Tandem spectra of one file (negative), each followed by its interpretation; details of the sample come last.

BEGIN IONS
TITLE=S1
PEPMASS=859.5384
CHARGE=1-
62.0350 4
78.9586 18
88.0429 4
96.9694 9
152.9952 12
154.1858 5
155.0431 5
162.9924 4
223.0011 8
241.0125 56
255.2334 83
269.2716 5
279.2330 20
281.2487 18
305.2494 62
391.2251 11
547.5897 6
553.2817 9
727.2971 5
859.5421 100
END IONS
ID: phosphatidylinositol; PI 16:0_20:3; C45H81O13P; [M-H]-. Double-bond positions are not determined.
Annotated peaks: m/z 859.5421 C45H80O13P- (precursor); m/z 391.2251 C19H36O6P-; m/z 305.2494 C20H33O2-; m/z 281.2487 C18H33O2-; m/z 279.2330 C18H31O2-; m/z 255.2334 C16H31O2-; m/z 241.0125 C6H10O8P-; m/z 223.0011 C6H8O7P-; m/z 152.9952 C3H6O5P-; m/z 96.9694 H2O4P-; m/z 78.9586 O3P-

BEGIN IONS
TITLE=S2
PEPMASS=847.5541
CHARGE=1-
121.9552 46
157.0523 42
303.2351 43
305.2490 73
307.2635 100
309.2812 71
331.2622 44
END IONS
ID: C48H80O10P-; most likely C48H81O10P as [M-H]-. No structure assigned. Likely class: Glycerophospholipids. Estimated probability 0.92.
Annotated peaks: m/z 309.2812 C20H37O2-; m/z 307.2635 C20H35O2-; m/z 305.2490 C20H33O2-

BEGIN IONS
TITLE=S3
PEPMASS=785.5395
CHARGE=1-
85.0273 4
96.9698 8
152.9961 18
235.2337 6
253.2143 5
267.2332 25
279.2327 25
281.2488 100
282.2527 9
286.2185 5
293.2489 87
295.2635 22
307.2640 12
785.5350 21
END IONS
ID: [M-H]- of PG 18:1_19:2, C43H79O10P (rule-based lipid annotation).
Annotated peaks: m/z 785.5350 C43H78O10P- (precursor); m/z 307.2640 C20H35O2-; m/z 295.2635 C19H35O2-; m/z 293.2489 C19H33O2-; m/z 281.2488 C18H33O2-; m/z 279.2327 C18H31O2-; m/z 267.2332 C17H31O2-; m/z 152.9961 C3H6O5P-; m/z 96.9698 H2O4P-

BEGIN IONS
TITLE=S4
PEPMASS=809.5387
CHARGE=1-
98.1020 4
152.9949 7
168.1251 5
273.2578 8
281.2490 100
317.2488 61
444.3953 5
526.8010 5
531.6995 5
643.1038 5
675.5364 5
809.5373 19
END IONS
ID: Level 3: PG 18:1_21:4 | C45H79O10P | [M-H]-.
Annotated peaks: m/z 809.5373 C45H78O10P- (precursor); m/z 317.2488 C21H33O2-; m/z 281.2490 C18H33O2-; m/z 273.2578 C20H33-; m/z 152.9949 C3H6O5P-

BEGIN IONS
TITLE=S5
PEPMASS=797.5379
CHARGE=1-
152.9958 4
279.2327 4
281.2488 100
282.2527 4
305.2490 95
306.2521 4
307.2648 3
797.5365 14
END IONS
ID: [M-H]- of PG 18:1_20:3, C44H79O10P (rule-based lipid annotation).
Annotated peaks: m/z 797.5365 C44H78O10P- (precursor); m/z 305.2490 C20H33O2-; m/z 281.2488 C18H33O2-; m/z 279.2327 C18H31O2-; m/z 152.9958 C3H6O5P-

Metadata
Organism: Homo sapiens
MS platform: Thermo Q Exactive Orbitrap
Study design: Lipidomics of LNCaP AI prostate cancer cells, with THEM6 knockout clones studied against control cells. Runs are labelled T0, T1 and T7 across three independent experiments, and in positive and negative polarity.
Sample metadata: extract: butanol-methanol (1:1); strain: LNCaP AI; material: LNCaP AI cells; method: negative polarity, reversed-phase C18; chromatography: Reversed phase; Acquity CSH C18 (100 x 2.1mm, 1.7um)
Data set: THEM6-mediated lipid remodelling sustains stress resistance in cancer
